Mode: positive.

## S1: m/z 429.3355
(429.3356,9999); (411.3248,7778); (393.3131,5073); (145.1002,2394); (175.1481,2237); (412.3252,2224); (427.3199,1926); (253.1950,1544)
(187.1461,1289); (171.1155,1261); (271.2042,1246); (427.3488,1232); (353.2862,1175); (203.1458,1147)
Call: The ion is C28H45O3+. Observed at 416 s.
Annotated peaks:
- 145.1002 = C11H13+
- 171.1155 = C13H15+
- 175.1481 = C13H19+
- 187.1461 = C14H19+
- 253.1950 = C19H25+
- 271.2042 = C19H27O+
- 393.3131 = C28H41O+ loss of 2 H2O
- 411.3248 = C28H43O2+ loss of H2O
- 429.3356 = precursor

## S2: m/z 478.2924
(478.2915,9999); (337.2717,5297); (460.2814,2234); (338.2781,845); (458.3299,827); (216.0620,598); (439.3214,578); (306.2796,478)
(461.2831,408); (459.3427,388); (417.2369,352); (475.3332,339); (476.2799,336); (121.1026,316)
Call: Fragments are those of a lysophosphatidylethanolamine. Mass fits LPE 18:2, C23H44NO7P, as [M+H]+. Observed at 417 s.
Annotated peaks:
- 216.0620 = C5H15NO6P+
- 337.2717 = C21H37O3+
- 338.2781 = C17H41NO3P+
- 417.2369 = C21H38O6P+ loss of C2H7NO
- 460.2814 = C23H43NO6P+ loss of H2O
- 478.2915 = precursor

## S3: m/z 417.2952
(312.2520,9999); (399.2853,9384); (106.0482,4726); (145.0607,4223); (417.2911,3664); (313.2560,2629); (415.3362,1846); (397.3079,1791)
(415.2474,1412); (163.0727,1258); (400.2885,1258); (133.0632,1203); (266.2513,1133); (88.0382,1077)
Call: Ion C21H41N2O6+, likely [M+H]+ of C21H40N2O6; structure open. Observed at 417 s.
Annotated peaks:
- 88.0382 = C3H6NO2+
- 106.0482 = C3H8NO3+
- 133.0632 = C9H9O+
- 145.0607 = C5H9N2O3+
- 312.2520 = C18H34NO3+
- 399.2853 = C21H39N2O5+ loss of H2O
- 417.2911 = precursor
Candidates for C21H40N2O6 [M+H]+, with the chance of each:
- CCCCCCCCCCCCCC(O)CC(=O)NCC(=O)NC(CO)C(=O)O (in silico): 20%
- CC(C)CCCCCCCCCCC(O)CC(=O)NCC(=O)NC(CO)C(=O)O (in silico): 4%
- something else: 76%

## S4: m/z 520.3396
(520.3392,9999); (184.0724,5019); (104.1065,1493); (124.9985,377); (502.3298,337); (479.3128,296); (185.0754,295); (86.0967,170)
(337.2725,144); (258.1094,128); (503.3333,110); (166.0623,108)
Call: Level 3: LPC 18:2 | C26H50NO7P | [M+H]+. Observed at 418 s.
Annotated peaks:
- 104.1065 = C5H14NO+
- 124.9985 = C2H6O4P+
- 184.0724 = C5H15NO4P+
- 479.3128 = C24H48O7P+ loss of C2H3N
- 502.3298 = C26H49NO6P+ loss of H2O
- 520.3392 = precursor

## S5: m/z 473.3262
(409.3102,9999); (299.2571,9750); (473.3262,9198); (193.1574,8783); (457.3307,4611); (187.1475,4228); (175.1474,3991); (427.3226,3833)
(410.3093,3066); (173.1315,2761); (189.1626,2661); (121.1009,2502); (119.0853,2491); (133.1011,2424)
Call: Ion C29H45O5+, likely [M+H]+ of C29H44O5; structure open. Observed at 418 s.
Annotated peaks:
- 119.0853 = C9H11+
- 121.1009 = C9H13+
- 133.1011 = C10H13+
- 173.1315 = C13H17+
- 175.1474 = C13H19+
- 187.1475 = C14H19+
- 189.1626 = C14H21+
- 193.1574 = C13H21O+
- 299.2571 = C18H35O3+
- 409.3102 = C28H41O2+ loss of CH2O2 + H2O
- 473.3262 = precursor

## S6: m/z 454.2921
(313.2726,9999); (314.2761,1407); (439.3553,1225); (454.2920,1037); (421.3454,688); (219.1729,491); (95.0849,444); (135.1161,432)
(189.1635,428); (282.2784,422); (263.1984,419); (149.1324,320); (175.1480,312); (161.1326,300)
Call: lysophosphatidylethanolamine; LPE 16:0; C21H44NO7P; [M+H]+. Observed at 421 s.
Annotated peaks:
- 95.0849 = C7H11+
- 135.1161 = C10H15+
- 189.1635 = C14H21+
- 219.1729 = C15H23O+
- 282.2784 = C18H36NO+
- 313.2726 = C19H37O3+
- 454.2920 = precursor

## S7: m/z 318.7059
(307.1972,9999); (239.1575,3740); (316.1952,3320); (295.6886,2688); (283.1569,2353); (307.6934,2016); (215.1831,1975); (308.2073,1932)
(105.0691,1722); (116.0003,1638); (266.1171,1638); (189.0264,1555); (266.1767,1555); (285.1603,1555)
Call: Not annotated. Observed at 422 s.

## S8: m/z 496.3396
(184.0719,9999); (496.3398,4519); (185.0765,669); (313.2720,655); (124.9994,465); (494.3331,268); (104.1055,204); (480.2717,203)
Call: [M+H]+ of LPC 16:0, C24H50NO7P (rule-based lipid annotation). Observed at 427 s.
Annotated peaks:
- 124.9994 = C2H6O4P+
- 184.0719 = C5H15NO4P+
- 313.2720 = C19H37O3+
- 496.3398 = precursor

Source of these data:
Species: Mus musculus
MS platform: Bruker impact HD (Q-TOF)
Preparation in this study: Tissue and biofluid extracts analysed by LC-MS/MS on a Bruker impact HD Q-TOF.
Run details: time: embryonic day 17.5; treatment: poly(I:C) (maternal immune stimulation); material: feces
Data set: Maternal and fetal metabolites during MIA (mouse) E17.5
